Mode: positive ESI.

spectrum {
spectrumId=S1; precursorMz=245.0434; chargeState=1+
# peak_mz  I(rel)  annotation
103.0536  6
115.0527  4  C9H7+
120.0807  17
127.0532  9  C10H7+
128.0586  3
145.0642  5  C10H9O+ loss of C3O4
155.0482  100  C11H7O+ loss of C2H2O4
156.0514  10
171.0431  27  C11H7O2+ loss of C2H2O3
172.0459  4
173.0580  13  C11H9O2+ loss of C2O3
174.1246  9
183.0421  43  C12H7O2+ loss of CH2O3
184.0465  6
187.0356  5
189.0536  7  C11H9O3+ loss of C2O2
199.0378  45  C12H7O3+ loss of CH2O2
200.0415  6
227.0333  34  C13H7O4+ loss of H2O
228.0342  3
245.0431  51  C13H9O5+ precursor
}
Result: Best formula C13H8O5 as [M+H]+; not identified further. tR 3.5 min.

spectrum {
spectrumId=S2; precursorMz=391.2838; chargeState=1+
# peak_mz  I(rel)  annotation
105.0688  8  C8H9+
107.0844  11  C8H11+
109.1004  8  C8H13+
119.0846  10  C9H11+
121.1000  9  C9H13+
133.1002  13  C10H13+
145.1001  71  C11H13+
146.1040  8
147.1156  19  C11H15+
149.1312  26  C11H17+
159.1155  17  C12H15+
161.1312  14  C12H17+
173.1308  9  C13H17+
185.1313  9  C14H17+
187.1469  9  C14H19+
199.1469  27  C15H19+
201.1627  22  C15H21+
213.1628  20  C16H21+
215.1785  24  C16H23+
227.1421  7
227.1783  12  C17H23+
245.1525  8  C16H21O2+
309.2567  100  C23H33+ loss of CH6O4
310.2599  25
319.2413  11  C24H31+ loss of H8O4
337.2517  22  C24H33O+ loss of 3 H2O
355.2622  49  C24H35O2+ loss of 2 H2O
356.2657  12
}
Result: [M+H]+, C24H38O4, CC(CCC(=O)O)C1CCC2C3CCC4CC(O)CCC4(C)C3CC(=O)C12C, 12-Ketolithocholic acid [level 2]. tR 5.6 min.

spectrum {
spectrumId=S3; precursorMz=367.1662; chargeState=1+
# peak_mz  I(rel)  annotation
129.0683  1  C10H9+
144.0545  1  C8H6N3+
154.0635  1  C11H8N+
156.0798  4  C11H10N+
168.0807  1
173.1057  1  C11H13N2+
180.0801  1  C13H10N+
181.0790  2
182.0822  4  C12H10N2+•
183.0894  1  C12H11N2+
192.0674  3  C13H8N2+•
195.0909  7  C13H11N2+
196.0956  1
197.1066  4  C13H13N2+
198.1062  1
206.0815  1
207.0906  7  C14H11N2+
208.0931  2
209.0941  1
222.1015  1  C14H12N3+
224.1172  17  C14H14N3+
225.1209  2
232.0851  1  C15H10N3+
249.1123  1  C15H13N4+
325.1442  1
350.1399  4
351.1409  2
367.1659  100  C22H19N6+ precursor
}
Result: Level 3: C22H18N6 | [M+H]+ | Rilpivirine or isomer | Cc1cc(C=CC#N)cc(C)c1Nc1ccnc(Nc2ccc(C#N)cc2)n1. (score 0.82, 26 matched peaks). tR 4.4 min.

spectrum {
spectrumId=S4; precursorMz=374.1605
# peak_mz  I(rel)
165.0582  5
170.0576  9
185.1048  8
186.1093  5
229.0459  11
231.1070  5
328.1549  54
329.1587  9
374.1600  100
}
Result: No annotation. tR 3.8 min.

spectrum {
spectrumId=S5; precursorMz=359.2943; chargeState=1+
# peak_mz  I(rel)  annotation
81.0693  36  C6H9+
93.0699  27  C7H9+
95.0850  50  C7H11+
105.0689  14  C8H9+
107.0848  58  C8H11+
109.1005  54  C8H13+
119.0847  12  C9H11+
121.0995  51  C9H13+
123.1153  12  C9H15+
133.0995  24  C10H13+
135.1156  100  C10H15+
145.1010  11  C11H13+
147.1152  18  C11H15+
149.1316  73  C11H17+
150.1351  11
151.1111  11  C10H15O+
153.0895  9  C9H13O2+
161.1317  19  C12H17+
163.1095  11  C11H15O+
163.1466  38  C12H19+
175.1470  16  C13H19+
177.1257  18  C12H17O+
177.1650  11
189.1634  17  C14H21+
195.1379  15
249.1840  15  C16H25O2+
263.2017  9
359.2936  26  C24H39O2+ precursor
}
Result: The ion is C24H39O2+. Likely class: Steroids and steroid derivatives. (p = 1.00). tR 6.9 min.

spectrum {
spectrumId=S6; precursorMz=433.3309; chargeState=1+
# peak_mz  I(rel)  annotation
85.0639  3
113.0592  3
133.0990  3
145.0996  5  C11H13+
147.1155  16  C11H15+
159.1163  10  C12H15+
161.1317  15  C12H17+
173.1317  7  C13H17+
175.1460  3
255.2097  100  C19H27+
256.2125  27
273.2206  73  C19H29O+
274.2232  16
285.2580  3
357.2762  5  C24H37O2+ loss of C3H8O2
415.3196  13  C27H43O3+ loss of H2O
433.3292  4  C27H45O4+ precursor
}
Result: The ion is C27H45O4+. (p = 1.00). tR 6.9 min.

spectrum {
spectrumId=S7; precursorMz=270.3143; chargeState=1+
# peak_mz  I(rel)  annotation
102.1259  7  C6H16N+
158.1896  4  C10H24N+
184.2057  5
186.2209  60  C12H28N+ loss of C6H12
187.2255  4
270.3145  100  C18H40N+ precursor
}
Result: The ion is C18H40N+. (p = 1.00). tR 5.8 min.

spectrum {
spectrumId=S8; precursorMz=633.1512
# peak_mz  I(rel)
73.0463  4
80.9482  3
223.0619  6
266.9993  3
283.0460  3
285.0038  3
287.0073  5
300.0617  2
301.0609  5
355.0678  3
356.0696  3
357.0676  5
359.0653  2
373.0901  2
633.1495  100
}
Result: Not annotated. tR 8.8 min.

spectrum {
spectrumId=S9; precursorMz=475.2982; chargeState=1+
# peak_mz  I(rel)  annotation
128.9493  3
251.0452  95  C12H12O4P+
252.0484  11
307.1078  100  C16H20O4P+
308.1123  22
309.1156  4
363.1708  96  C20H28O4P+
364.1746  21
365.1771  8
419.2365  7
}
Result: Likely formula C28H43O4P ([M+H]+, ion C28H44O4P+). Likely class: Organic phosphoric acids and derivatives. (p = 0.90). tR 7.8 min.
Possible structures for C28H43O4P [M+H]+ (probability): bis(2,4-ditert-butylphenyl) hydrogen phosphate, CC(C)(C)c1ccc(OP(=O)(O)Oc2ccc(C(C)(C)C)cc2C(C)(C)C)c(C(C)(C)C)c1: 0.30 | bis(2,6-ditert-butylphenyl) hydrogen phosphate, CC(C)(C)c1cccc(C(C)(C)C)c1OP(=O)(O)Oc1c(C(C)(C)C)cccc1C(C)(C)C: 0.07 | CC(C)(C)CC(C)(C)c1ccc(OP(=O)(O)Oc2ccc(C(C)(C)CC(C)(C)C)cc2)cc1: 0.04 | bis(3,5-ditert-butylphenyl) hydrogen phosphate, CC(C)(C)c1cc(OP(=O)(O)Oc2cc(C(C)(C)C)cc(C(C)(C)C)c2)cc(C(C)(C)C)c1: 0.03 | none of these: 0.56

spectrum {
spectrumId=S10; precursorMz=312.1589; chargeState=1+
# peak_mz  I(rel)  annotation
103.0526  7  C8H7+
105.0691  4
112.0736  5
131.0471  25
138.0903  9  C8H12NO+
141.0678  89  C11H9+
142.0727  11
158.9293  4
159.0423  7  C10H7O2+
161.0587  6  C10H9O2+
164.1049  8  C10H14NO+
169.0632  100  C12H9O+
170.0661  9
197.0580  34  C13H9O2+
199.0734  21  C13H11O2+
207.0293  5
225.0397  12
227.0678  47  C14H11O3+ loss of C5H11N
228.0735  12
265.0203  4
}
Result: The ion is C19H22NO3+. (p = 1.00). tR 6.0 min.

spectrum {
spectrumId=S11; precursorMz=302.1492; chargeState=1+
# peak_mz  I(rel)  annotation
70.0646  3
114.0528  10
116.0700  9
117.0546  4
125.0697  6
130.0634  11
132.0801  42  C9H10N+
133.0824  4
142.0637  10
144.0789  13  C10H10N+
159.0908  100  C10H11N2+
160.0940  8
170.0589  16  C11H8NO+
285.1211  6  C16H17N2O3+ loss of NH3
}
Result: Formula C16H19N3O3, ion [M+H]+. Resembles trp-pro (NC(Cc1c[nH]c2ccccc12)C(=O)N1CCCC1C(=O)O) but not peak for peak; possibly an isomer. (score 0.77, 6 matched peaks). tR 2.7 min.

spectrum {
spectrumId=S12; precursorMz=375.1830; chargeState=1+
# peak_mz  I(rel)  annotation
165.0686  11  C13H9+
166.0764  30  C13H10+•
167.0796  4
201.0455  100  C13H10Cl+ (*C(c1ccccc1)c1ccc(Cl)cc1)
202.0487  13
203.0424  29
}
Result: Level 2: Hydroxyzine | C21H27ClN2O2 | [M+H]+ | OCCOCCN1CCN(C(c2ccccc2)c2ccc(Cl)cc2)CC1. tR 4.5 min.

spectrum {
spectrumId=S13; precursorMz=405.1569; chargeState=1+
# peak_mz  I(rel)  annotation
181.0644  5  C13H9O+
182.0713  38  C10H13ClN+
183.0746  6
217.0399  100  C13H10ClO+
218.0444  15
219.0388  32  C10H7N2O4+
220.0420  4
}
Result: Likely formula C21H25ClN2O4 ([M+H]+, ion C21H26ClN2O4+). (p = 0.98). tR 4.1 min.
Possible structures for C21H25ClN2O4 [M+H]+ (probability): O=C(O)COCCN1CCN(C(c2ccc(Cl)cc2)c2cccc(O)c2)CC1 (in silico): 0.14 | O=C(O)COCCN1CCN(C(c2ccccc2)c2ccc(Cl)c(O)c2)CC1 (in silico): 0.08 | none of these: 0.78

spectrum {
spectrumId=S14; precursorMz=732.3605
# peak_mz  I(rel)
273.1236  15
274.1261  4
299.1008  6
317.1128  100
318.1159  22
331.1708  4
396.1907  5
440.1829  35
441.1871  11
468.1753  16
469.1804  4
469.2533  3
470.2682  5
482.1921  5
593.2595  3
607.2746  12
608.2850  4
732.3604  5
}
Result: Not annotated. tR 4.8 min.

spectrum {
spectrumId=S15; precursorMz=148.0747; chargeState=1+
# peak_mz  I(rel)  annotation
64.9762  6
77.0402  11
90.9884  6
103.0539  20  C8H7+ loss of CH3NO
104.0481  35  C7H6N+ loss of C2H4O
105.0324  25  C7H5O+ loss of C2H5N
105.0582  10
117.0549  5
120.0812  22
124.0143  6
130.0638  59  C9H8N+ loss of H2O
131.0688  14
133.0518  100  C8H7NO+•
148.0737  14  C9H10NO+ precursor
}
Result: [M+H]+ of C9H9NO. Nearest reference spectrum 3-methyl-2-oxindole, CC1C(=O)Nc2ccccc21; the fit is partial, so an isomer is as likely. The spectrum does not separate it from Cc1c(O)[nH]c2ccccc12. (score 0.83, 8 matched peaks). tR 3.3 min.

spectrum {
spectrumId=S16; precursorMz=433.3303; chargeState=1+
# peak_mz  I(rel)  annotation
107.0854  11  C8H11+
109.1014  10
113.0591  8  C6H9O2+
131.0866  6
135.1214  6
145.0999  11  C11H13+
147.1150  14  C11H15+
157.0996  25  C12H13+
159.1165  19  C12H15+
161.1322  14  C12H17+
163.1109  7  C11H15O+
171.1109  6
173.1322  6
175.1088  10
177.1291  6
253.1958  56
254.1962  16
255.2099  42  C19H27+
256.2151  9
271.2048  100  C19H27O+
272.2057  13
273.2205  35  C19H29O+
274.2218  7
355.2599  9  C24H35O2+ loss of C3H10O2
413.3044  18
415.3225  8
416.3219  6
433.3301  7  C27H45O4+ precursor
}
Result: Likely formula C27H44O4 ([M+H]+, ion C27H45O4+). (p = 0.94). tR 6.6 min.

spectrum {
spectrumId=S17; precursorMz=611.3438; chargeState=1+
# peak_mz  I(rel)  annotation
86.0959  3
180.1006  8  C10H14NO2+
301.1527  18  C17H21N2O3+
329.1508  7  C23H21O2+
331.1674  4
343.1635  13  C19H23N2O4+
344.0792  3
344.1705  44  C19H24N2O4+•
345.1779  8  C19H25N2O4+
346.1695  6
359.1523  3
450.2385  4
466.2357  6  C31H32NO3+
468.2487  100  C31H34NO3+
469.2494  36
470.2612  6  C26H36N3O5+
471.2479  5
486.2635  6
593.3334  81
594.3344  28
595.3322  5
596.3463  3
609.3047  5
611.3414  10  C33H47N4O7+ precursor
}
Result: Likely formula C33H46N4O7 ([M+H]+, ion C33H47N4O7+). (p = 0.98). tR 4.0 min.
Possible structures for C33H46N4O7 [M+H]+ (probability): CCC1C(C=C2NC(Cc3[nH]c(CC4NC(=O)C(C(C)O)=C4C)c(C)c3CCC(=O)O)=C(CCC(=O)O)C2C)NC(=O)C1C: 0.06 | CC=C1C(O)NC(Cc2[nH]c(C=c3[nH]c(=C(O)C4NC(=O)C(C)C4CC)c(C)c3CCC(=O)O)c(CCC(=O)O)c2C)C1C: 0.06 | none of these: 0.88

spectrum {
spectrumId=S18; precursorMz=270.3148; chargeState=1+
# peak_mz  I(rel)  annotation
102.1261  5  C6H16N+
158.1888  3  C10H24N+
184.2078  4
186.2211  51  C12H28N+ loss of C6H12
187.2255  9
254.2459  5
270.3139  100  C18H40N+ precursor
}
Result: The ion is C18H40N+. (p = 1.00). tR 10.4 min.

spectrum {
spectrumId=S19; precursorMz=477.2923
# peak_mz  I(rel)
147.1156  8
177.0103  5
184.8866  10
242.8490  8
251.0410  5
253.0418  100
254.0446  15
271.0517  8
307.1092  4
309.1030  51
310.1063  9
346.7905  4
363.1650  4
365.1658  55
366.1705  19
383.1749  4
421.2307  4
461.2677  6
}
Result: Unknown. tR 9.5 min.

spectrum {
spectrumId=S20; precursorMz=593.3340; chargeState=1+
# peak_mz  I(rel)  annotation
135.0406  3
147.1112  5  C6H15N2O2+
168.1033  4
182.1120  3
204.1358  4  C13H18NO+
285.1580  10  C17H21N2O2+
299.1764  53  C23H23+
300.1820  100  C18H24N2O2+•
301.1538  3
301.1889  28  C18H25N2O2+
302.1929  4
337.2479  4
344.1709  8
345.1794  20  C19H25N2O4+
346.1815  4
424.2599  16  C30H34NO+
425.2650  10
468.2390  5
469.2624  9
470.2645  52  C31H36NO3+
471.2687  8
540.3815  4
558.3978  3
576.3979  6
590.3166  3
593.3316  34  C33H45N4O6+ precursor
}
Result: Likely formula C33H44N4O6 ([M+H]+, ion C33H45N4O6+). (p = 0.94). tR 4.3 min.
Possible structures for C33H44N4O6 [M+H]+ (probability): Urobilinogen, CCC1=C(C)C(Cc2[nH]c(Cc3[nH]c(CC4NC(=O)C(C)=C4CC)c(C)c3CCC(=O)O)c(CCC(=O)O)c2C)NC1=O: 0.49 | CCC=C(C)C(Cc1[nH]c(C=C2N=C(CC3NC(=O)C(C)=C3CC)C(C)=C2CCC(=O)O)c(CCC(=O)O)c1C)NC=O: 0.04 | none of these: 0.47

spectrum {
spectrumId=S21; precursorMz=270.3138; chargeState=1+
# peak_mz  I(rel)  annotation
186.2197  33  C12H28N+ loss of C6H12
254.2472  7
270.3147  100  C18H40N+ precursor
}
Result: The ion is C18H40N+. (p = 0.93). tR 11.4 min.

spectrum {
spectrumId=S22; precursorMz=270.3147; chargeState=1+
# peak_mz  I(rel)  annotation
102.1266  11  C6H16N+
184.2040  6  C12H26N+ loss of C6H14
186.2209  36  C12H28N+ loss of C6H12
187.2263  6
254.2464  4
270.3136  100  C18H40N+ precursor
}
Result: The ion is C18H40N+. (p = 1.00). tR 10.9 min.

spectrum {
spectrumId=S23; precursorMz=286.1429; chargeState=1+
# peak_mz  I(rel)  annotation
115.0534  27  C9H7+
135.0434  33  C8H7O2+
143.0480  24  C10H7O+
151.0974  6
159.0450  5
171.0418  20  C11H7O2+
172.0469  4
173.0604  7
174.0587  4
201.0530  100  C12H9O3+ (*C(=O)C=CC=Cc1ccc2c(c1)OCO2)
202.0600  5
286.1432  9  C17H20NO3+ precursor
}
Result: Piperine, C17H19NO3, [M+H]+, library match (level 2). SMILES O=C(C=CC=Cc1ccc2c(c1)OCO2)N1CCCCC1. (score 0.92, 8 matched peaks). tR 5.5 min.

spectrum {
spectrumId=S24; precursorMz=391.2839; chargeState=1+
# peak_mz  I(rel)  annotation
105.0689  22  C8H9+
107.0852  34  C8H11+
119.0849  23  C9H11+
121.0999  28  C9H13+
131.0850  22  C10H11+
133.0997  36  C10H13+
135.1164  24  C10H15+
145.1000  38  C11H13+
147.1157  72  C11H15+
149.1310  30  C11H17+
159.1165  54  C12H15+
161.1318  72  C12H17+
173.1304  21  C13H17+
175.1471  20  C13H19+
185.1311  21  C14H17+
187.1469  28  C14H19+
199.1477  40  C15H19+
201.1627  48  C15H21+
213.1627  39  C16H21+
215.1789  57  C16H23+
227.1790  21  C17H23+
309.2557  75  C23H33+ loss of CH6O4
319.2406  27  C24H31+ loss of H8O4
327.2675  69  C23H35O+ loss of CH2O2 + H2O
337.2520  50
355.2621  100  C24H35O2+ loss of 2 H2O
356.2656  28
373.2714  25  C24H37O3+ loss of H2O
}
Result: Putatively 12-Ketolithocholic acid (C24H38O4, [M+H]+): CC(CCC(=O)O)C1CCC2C3CCC4CC(O)CCC4(C)C3CC(=O)C12C Isomers are not excluded. tR 5.4 min.

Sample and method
Source: Homo sapiens
Instrument: maXis
Preparation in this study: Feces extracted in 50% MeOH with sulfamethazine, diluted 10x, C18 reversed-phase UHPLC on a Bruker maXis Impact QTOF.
Sample metadata: extract: 50% methanol; method: C18 RP-UHPLC, Bruker maXis Impact; material: feces; clinical group: HIV infection with opioid and methamphetamine addiction; treatment: no buffer
Data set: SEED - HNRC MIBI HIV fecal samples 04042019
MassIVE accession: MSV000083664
